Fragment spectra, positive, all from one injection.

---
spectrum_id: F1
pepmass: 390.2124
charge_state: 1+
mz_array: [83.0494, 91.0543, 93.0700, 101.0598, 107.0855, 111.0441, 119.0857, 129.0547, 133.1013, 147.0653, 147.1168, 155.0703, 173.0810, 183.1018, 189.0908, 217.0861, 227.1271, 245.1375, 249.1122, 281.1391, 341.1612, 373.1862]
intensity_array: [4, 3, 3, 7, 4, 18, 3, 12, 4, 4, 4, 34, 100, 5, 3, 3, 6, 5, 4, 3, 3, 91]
ann: ["C5H7O+", null, null, "C5H9O2+", null, "C6H7O2+", null, "C6H9O3+", null, "C6H11O4+", null, "C8H11O3+", "C8H13O4+", "C10H15O3+", null, null, "C12H19O4+ loss of C6H13NO4", "C12H21O5+ loss of C6H11NO3", null, null, null, "C18H29O8+ loss of NH3"]
Annotation: Likely formula C18H28O8 ([M+NH4]+, ion C18H32NO8+). It comes off at 8.7 min.
Possible structures for C18H28O8 [M+NH4]+ (probability): 0.11 O=C1CCCCC(=O)OCCOC(=O)CCCCC(=O)OCCCCO1 (in silico) | 0.89 other

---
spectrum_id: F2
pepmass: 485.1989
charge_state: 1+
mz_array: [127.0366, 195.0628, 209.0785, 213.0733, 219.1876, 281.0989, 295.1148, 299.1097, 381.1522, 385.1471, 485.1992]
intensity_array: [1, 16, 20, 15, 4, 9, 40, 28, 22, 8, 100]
ann: [null, "C8H12NaO4+", "C9H14NaO4+", "C8H14NaO5+", null, "C12H18NaO6+", "C13H20NaO6+ loss of C8H14O5", "C12H20NaO7+ loss of C9H14O4", "C17H26NaO8+ loss of C4H8O3", "C16H26NaO9+ loss of C5H8O2", "C21H34NaO11+ (precursor)"]
Annotation: Likely formula C21H34O11 ([M+Na]+, ion C21H34NaO11+). Likely class: Carboxylic acids and derivatives. It comes off at 8.5 min.
Possible structures for C21H34O11 [M+Na]+ (probability): 0.23 COC(=O)CC(C)OC(=O)CC(C)OC(=O)CC(C)OC(=O)CC(C)OC(=O)CC(C)O (in silico) | 0.77 other

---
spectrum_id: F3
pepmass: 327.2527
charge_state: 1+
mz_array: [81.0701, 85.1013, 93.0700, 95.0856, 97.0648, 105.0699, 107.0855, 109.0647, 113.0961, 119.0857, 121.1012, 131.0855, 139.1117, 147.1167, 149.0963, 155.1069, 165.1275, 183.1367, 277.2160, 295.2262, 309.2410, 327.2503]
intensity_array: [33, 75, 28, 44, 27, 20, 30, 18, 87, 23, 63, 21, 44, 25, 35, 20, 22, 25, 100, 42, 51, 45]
ann: ["C6H9+", "C6H13+", "C7H9+", "C7H11+", "C6H9O+", "C8H9+", "C8H11+", "C7H9O+", "C7H13O+", "C9H11+", "C9H13+", "C10H11+ loss of C9H24O4", "C9H15O+ loss of C10H20O3", "C11H15+ loss of C8H20O4", "C10H13O+ loss of C9H22O3", "C9H15O2+ loss of C10H20O2", "C11H17O+ loss of C8H18O3", null, "C18H29O2+ loss of CH6O2", "C18H31O3+ loss of CH4O", null, "C19H35O4+ (precursor)"]
Annotation: Likely formula C19H34O4 ([M+H]+, ion C19H35O4+). Likely class: Fatty Acyls. It comes off at 8.5 min.

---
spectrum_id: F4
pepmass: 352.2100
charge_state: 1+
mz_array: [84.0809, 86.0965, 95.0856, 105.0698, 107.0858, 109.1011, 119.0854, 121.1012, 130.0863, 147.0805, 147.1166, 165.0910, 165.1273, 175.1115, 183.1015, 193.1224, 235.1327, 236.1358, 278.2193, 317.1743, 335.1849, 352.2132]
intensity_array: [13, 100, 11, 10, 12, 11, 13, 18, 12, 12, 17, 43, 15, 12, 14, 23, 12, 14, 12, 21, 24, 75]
ann: ["C5H10N+", "C5H12N+", "C7H11+", "C8H9+", "C8H11+", "C8H13+", "C9H11+", "C9H13+", "C6H12NO2+", "C10H11O+", "C11H15+", "C10H13O2+ loss of C9H17NO3", "C11H17O+ loss of C8H13NO4", "C12H15O+ loss of C7H15NO4", "C10H15O3+ loss of C9H15NO2", "C12H17O2+ loss of C7H13NO3", "C14H19O3+ loss of C5H11NO2", null, null, "C19H25O4+ loss of H2O + NH3", "C19H27O5+ loss of NH3", "C19H30NO5+ (precursor)"]
Annotation: The ion is C19H30NO5+. Likely class: Carboxylic acids and derivatives. It comes off at 8.7 min.

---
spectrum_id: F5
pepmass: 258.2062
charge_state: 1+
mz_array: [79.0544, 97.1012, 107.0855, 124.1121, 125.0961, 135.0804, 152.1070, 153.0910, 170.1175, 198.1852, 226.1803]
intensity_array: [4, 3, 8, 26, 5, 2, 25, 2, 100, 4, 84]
ann: ["C6H7+ loss of C8H21NO3", null, "C8H11+ loss of C6H17NO3", "C8H14N+ loss of C6H14O3", "C8H13O+ loss of C6H15NO2", null, null, null, "C9H16NO2+ loss of C5H12O", null, "C13H24NO2+ loss of CH4O"]
Annotation: Likely formula C14H27NO3 ([M+H]+, ion C14H28NO3+). Likely class: Fatty Acyls. It comes off at 8.5 min.
Possible structures for C14H27NO3 [M+H]+ (probability): 0.11 9-oxo-9-(pentylamino)nonanoic acid, CCCCCNC(=O)CCCCCCCC(=O)O | 0.07 CCC(C)CNC(=O)CCCCCCCC(=O)O (in silico) | 0.82 other

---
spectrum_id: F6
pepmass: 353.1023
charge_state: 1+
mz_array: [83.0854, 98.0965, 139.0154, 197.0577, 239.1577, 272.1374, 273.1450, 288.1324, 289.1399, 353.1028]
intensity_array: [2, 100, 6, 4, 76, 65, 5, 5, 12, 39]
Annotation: Not annotated. It comes off at 8.7 min.

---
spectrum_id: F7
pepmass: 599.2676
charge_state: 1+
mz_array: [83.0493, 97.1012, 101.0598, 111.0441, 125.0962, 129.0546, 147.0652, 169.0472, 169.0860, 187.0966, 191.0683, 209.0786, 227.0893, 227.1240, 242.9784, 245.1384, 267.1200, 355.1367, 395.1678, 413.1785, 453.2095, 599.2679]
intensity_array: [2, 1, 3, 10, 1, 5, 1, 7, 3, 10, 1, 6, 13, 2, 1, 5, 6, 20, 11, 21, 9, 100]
ann: ["C5H7O+", "C7H13+", "C5H9O2+", "C6H7O2+", "C8H13O+", "C6H9O3+", "C6H11O4+", "C6H10NaO4+", "C9H13O3+", "C9H15O4+", "C9H12NaO3+", "C9H14NaO4+", "C9H16NaO5+", null, null, "C12H21O5+", "C12H20NaO5+", "C15H24NaO8+", "C18H28NaO8+", "C18H30NaO9+ loss of C9H14O4", "C21H34NaO9+ loss of C6H10O4", "C27H44NaO13+ (precursor)"]
Annotation: Likely formula C27H44O13 ([M+Na]+, ion C27H44NaO13+). Likely class: Carboxylic acids and derivatives. It comes off at 8.6 min.

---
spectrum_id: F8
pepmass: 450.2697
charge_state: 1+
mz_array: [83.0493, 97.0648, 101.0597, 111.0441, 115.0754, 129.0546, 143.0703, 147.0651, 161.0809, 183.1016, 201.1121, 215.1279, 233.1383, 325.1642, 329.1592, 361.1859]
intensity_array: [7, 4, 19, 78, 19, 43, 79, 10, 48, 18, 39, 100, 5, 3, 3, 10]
ann: ["C5H7O+", null, "C5H9O2+", "C6H7O2+", "C6H11O2+", "C6H9O3+", "C7H11O3+", "C6H11O4+", "C7H13O4+", "C10H15O3+", "C10H17O4+", "C11H19O4+", "C11H21O5+", null, null, "C17H29O8+ loss of C4H11NO"]
Annotation: Likely formula C21H36O9 ([M+NH4]+, ion C21H40NO9+). It comes off at 8.8 min.

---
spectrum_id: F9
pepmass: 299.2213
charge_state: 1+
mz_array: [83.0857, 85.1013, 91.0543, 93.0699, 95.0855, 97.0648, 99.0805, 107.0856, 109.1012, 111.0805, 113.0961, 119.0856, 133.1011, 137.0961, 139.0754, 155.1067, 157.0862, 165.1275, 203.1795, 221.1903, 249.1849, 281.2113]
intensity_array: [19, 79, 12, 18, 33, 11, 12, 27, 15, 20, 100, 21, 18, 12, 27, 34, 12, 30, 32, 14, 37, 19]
ann: ["C6H11+", "C6H13+", "C7H7+", "C7H9+", "C7H11+", "C6H9O+", "C6H11O+", "C8H11+ loss of C9H20O4", "C8H13+ loss of C9H18O4", "C7H11O+ loss of C10H20O3", "C7H13O+ loss of C10H18O3", "C9H11+ loss of C8H20O4", "C10H13+ loss of C7H18O4", "C9H13O+ loss of C8H18O3", "C8H11O2+ loss of C9H20O2", "C9H15O2+ loss of C8H16O2", "C8H13O3+ loss of C9H18O", "C11H17O+ loss of C6H14O3", "C15H23+ loss of C2H8O4", "C15H25O+ loss of C2H6O3", "C16H25O2+ loss of CH6O2", "C17H29O3+ loss of H2O"]
Annotation: Likely formula C17H30O4 ([M+H]+, ion C17H31O4+). It comes off at 8.4 min.

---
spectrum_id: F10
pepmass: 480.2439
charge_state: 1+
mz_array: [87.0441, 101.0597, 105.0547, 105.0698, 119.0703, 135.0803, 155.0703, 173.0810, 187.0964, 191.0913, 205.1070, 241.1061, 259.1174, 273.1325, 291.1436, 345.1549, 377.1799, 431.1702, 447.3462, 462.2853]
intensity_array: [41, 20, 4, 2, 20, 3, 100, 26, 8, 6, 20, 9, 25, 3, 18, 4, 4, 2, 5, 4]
ann: ["C4H7O2+", "C5H9O2+", null, null, "C5H11O3+", null, "C8H11O3+", "C8H13O4+", "C9H15O4+", "C8H15O5+", "C9H17O5+", null, "C12H19O6+", null, "C13H23O7+ loss of C8H15NO4", null, null, null, null, null]
Annotation: Likely formula C21H34O11 ([M+NH4]+, ion C21H38NO11+). Likely class: Carboxylic acids and derivatives. It comes off at 8.5 min.
Possible structures for C21H34O11 [M+NH4]+ (probability): 0.18 COC(=O)CC(C)OC(=O)CC(C)OC(=O)CC(C)OC(=O)CC(C)OC(=O)CC(C)O (in silico) | 0.82 other

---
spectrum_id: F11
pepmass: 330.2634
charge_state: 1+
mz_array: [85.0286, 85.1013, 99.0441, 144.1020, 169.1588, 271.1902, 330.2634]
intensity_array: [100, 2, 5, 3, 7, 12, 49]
ann: ["C4H5O2+", null, "C5H7O2+", null, "C11H21O+ loss of C7H15NO3", "C15H27O4+ loss of C3H9N", "C18H36NO4+ (precursor)"]
Annotation: Fragments are those of a acylcarnitine. Mass fits CAR 11:0, C18H35NO4, as [M+H]+. Branching and the place of the chain on the backbone are not determined. It comes off at 8.5 min.

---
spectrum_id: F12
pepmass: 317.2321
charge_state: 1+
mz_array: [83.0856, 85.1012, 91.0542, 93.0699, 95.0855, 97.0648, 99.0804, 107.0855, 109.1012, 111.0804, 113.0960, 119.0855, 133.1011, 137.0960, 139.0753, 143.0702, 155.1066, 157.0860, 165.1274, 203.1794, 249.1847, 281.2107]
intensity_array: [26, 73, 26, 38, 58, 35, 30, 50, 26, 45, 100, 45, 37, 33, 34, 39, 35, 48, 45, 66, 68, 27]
ann: ["C6H11+", "C6H13+", "C7H7+", "C7H9+", "C7H11+", "C6H9O+", "C6H11O+", "C8H11+", "C8H13+", "C7H11O+", "C7H13O+", "C9H11+ loss of C8H22O5", "C10H13+ loss of C7H20O5", "C9H13O+ loss of C8H20O4", "C8H11O2+ loss of C9H22O3", "C7H11O3+ loss of C10H22O2", "C9H15O2+ loss of C8H18O3", "C8H13O3+ loss of C9H20O2", "C11H17O+ loss of C6H16O4", "C15H23+ loss of C2H10O5", "C16H25O2+ loss of CH8O3", "C17H29O3+ loss of 2 H2O"]
Annotation: Likely formula C17H32O5 ([M+H]+, ion C17H33O5+). It comes off at 8.4 min.

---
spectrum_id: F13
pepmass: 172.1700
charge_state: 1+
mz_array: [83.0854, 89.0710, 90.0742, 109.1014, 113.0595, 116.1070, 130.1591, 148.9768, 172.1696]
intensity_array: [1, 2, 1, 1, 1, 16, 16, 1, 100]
ann: ["C6H11+ loss of C4H11NO", null, null, "C8H13+ loss of C2H9NO", null, "C6H14NO+ loss of C4H8", "C8H20N+ loss of C2H2O", null, "C10H22NO+ (precursor)"]
Annotation: Likely formula C10H21NO ([M+H]+, ion C10H22NO+). Likely class: Carboxylic acids and derivatives. It comes off at 8.4 min.
Possible structures for C10H21NO [M+H]+ (probability): 0.17 N,N-Dibutylacetamide, CCCCN(CCCC)C(C)=O | 0.83 other

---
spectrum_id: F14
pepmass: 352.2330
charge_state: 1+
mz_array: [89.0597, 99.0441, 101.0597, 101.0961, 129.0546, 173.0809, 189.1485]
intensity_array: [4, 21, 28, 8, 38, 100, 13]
ann: [null, "C5H7O2+", "C5H9O2+", "C6H13O+", "C6H9O3+", "C8H13O4+ loss of C8H21NO3", "C10H21O3+ loss of C6H13NO4"]
Annotation: Likely formula C16H30O7 ([M+NH4]+, ion C16H34NO7+). It comes off at 8.7 min.
Possible structures for C16H30O7 [M+NH4]+ (probability): 0.18 CCCCOCCOCCOCCOC(=O)CCCC(=O)OC (in silico) | 0.82 other

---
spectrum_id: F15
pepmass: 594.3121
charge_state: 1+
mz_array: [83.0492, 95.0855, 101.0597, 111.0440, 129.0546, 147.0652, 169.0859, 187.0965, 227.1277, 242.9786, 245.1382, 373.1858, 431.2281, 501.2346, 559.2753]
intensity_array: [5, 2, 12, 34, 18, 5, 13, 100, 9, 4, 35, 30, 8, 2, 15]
ann: ["C5H7O+", null, "C5H9O2+", "C6H7O2+", "C6H9O3+", "C6H11O4+", "C9H13O3+", "C9H15O4+", "C12H19O4+", null, "C12H21O5+", "C18H29O8+", "C21H35O9+ loss of C6H13NO4", null, "C27H43O12+ loss of H2O + NH3"]
Annotation: Likely formula C27H44O13 ([M+NH4]+, ion C27H48NO13+). Likely class: Carboxylic acids and derivatives. It comes off at 8.6 min.

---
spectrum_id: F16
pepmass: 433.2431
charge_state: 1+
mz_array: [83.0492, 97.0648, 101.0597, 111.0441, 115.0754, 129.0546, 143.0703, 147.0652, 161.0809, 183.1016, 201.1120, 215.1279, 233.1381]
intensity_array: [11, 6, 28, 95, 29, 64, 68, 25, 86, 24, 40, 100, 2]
ann: ["C5H7O+", "C6H9O+", "C5H9O2+", "C6H7O2+", "C6H11O2+", "C6H9O3+", "C7H11O3+", "C6H11O4+", "C7H13O4+", "C10H15O3+", "C10H17O4+", "C11H19O4+", null]
Annotation: Likely formula C21H36O9 ([M+H]+, ion C21H37O9+). It comes off at 8.8 min.

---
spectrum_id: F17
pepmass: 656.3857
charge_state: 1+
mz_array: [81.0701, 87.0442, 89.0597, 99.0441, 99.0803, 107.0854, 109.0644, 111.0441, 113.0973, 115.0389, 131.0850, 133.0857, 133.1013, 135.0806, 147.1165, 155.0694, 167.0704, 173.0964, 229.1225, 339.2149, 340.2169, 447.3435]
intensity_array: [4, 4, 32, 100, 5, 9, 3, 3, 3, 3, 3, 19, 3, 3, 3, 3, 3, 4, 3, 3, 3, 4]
ann: ["C6H9+", null, "C4H9O2+", "C5H7O2+", "C6H11O+", "C8H11+", null, null, null, null, null, "C6H13O3+", null, null, null, null, null, null, null, null, null, null]
Annotation: Likely formula C30H54O14 ([M+NH4]+, ion C30H58NO14+). It comes off at 8.4 min.

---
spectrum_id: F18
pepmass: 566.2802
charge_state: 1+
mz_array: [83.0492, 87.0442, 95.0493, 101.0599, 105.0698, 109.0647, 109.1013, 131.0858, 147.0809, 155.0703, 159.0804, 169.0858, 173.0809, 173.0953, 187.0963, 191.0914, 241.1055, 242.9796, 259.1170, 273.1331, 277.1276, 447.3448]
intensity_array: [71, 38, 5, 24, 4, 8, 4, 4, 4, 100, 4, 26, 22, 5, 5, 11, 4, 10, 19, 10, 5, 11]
ann: ["C5H7O+", "C4H7O2+", "C6H7O+", "C5H9O2+", "C8H9+", "C7H9O+", null, null, "C10H11O+", "C8H11O3+", "C11H11O+", "C9H13O3+", "C8H13O4+", "C12H13O+", "C9H15O4+", "C8H15O5+", null, null, "C12H19O6+", "C13H21O6+", "C12H21O7+", null]
Annotation: Likely formula C25H40O13 ([M+NH4]+, ion C25H44NO13+). Likely class: Carboxylic acids and derivatives. It comes off at 8.6 min.

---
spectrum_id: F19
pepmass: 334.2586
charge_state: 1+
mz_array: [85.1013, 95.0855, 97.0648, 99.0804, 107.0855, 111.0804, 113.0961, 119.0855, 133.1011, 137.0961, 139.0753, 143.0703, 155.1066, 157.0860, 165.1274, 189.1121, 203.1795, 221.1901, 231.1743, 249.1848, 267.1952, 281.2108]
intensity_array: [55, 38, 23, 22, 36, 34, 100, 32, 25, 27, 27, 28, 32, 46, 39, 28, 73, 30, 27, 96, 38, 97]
ann: ["C6H13+", "C7H11+", "C6H9O+", "C6H11O+", "C8H11+", "C7H11O+", "C7H13O+", "C9H11+", "C10H13+", "C9H13O+ loss of C8H23NO4", "C8H11O2+ loss of C9H25NO3", "C7H11O3+ loss of C10H25NO2", "C9H15O2+ loss of C8H21NO3", "C8H13O3+ loss of C9H23NO2", "C11H17O+ loss of C6H19NO4", "C9H17O4+ loss of C8H19NO", "C15H23+ loss of C2H13NO5", "C15H25O+ loss of C2H11NO4", "C16H23O+ loss of CH13NO4", "C16H25O2+ loss of CH11NO3", "C16H27O3+ loss of CH9NO2", "C17H29O3+ loss of 2 H2O + NH3"]
Annotation: Likely formula C17H32O5 ([M+NH4]+, ion C17H36NO5+). It comes off at 8.4 min.

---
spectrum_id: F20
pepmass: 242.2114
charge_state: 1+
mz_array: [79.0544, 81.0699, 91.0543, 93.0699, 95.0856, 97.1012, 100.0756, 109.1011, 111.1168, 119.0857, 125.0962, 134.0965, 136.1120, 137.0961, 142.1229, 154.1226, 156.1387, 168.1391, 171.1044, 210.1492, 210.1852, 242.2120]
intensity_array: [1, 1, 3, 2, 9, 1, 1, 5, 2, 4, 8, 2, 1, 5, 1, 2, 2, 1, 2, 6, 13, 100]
ann: ["C6H7+ loss of C8H21NO2", "C6H9+ loss of C8H19NO2", "C7H7+ loss of C7H21NO2", "C7H9+ loss of C7H19NO2", "C7H11+ loss of C7H17NO2", "C7H13+ loss of C7H15NO2", "C5H10NO+ loss of C9H18O", "C8H13+ loss of C6H15NO2", "C8H15+ loss of C6H13NO2", "C9H11+ loss of C5H17NO2", "C8H13O+ loss of C6H15NO", null, null, null, "C8H16NO+ loss of C6H12O", "C9H16NO+ loss of C5H12O", "C9H18NO+ loss of C5H10O", "C10H18NO+ loss of C4H10O", null, null, "C13H24NO+ loss of CH4O", "C14H28NO2+ (precursor)"]
Annotation: The ion is C14H28NO2+. It comes off at 8.7 min.

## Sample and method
Source given for the study: environmental samples
Acquired on: Q Exactive
Study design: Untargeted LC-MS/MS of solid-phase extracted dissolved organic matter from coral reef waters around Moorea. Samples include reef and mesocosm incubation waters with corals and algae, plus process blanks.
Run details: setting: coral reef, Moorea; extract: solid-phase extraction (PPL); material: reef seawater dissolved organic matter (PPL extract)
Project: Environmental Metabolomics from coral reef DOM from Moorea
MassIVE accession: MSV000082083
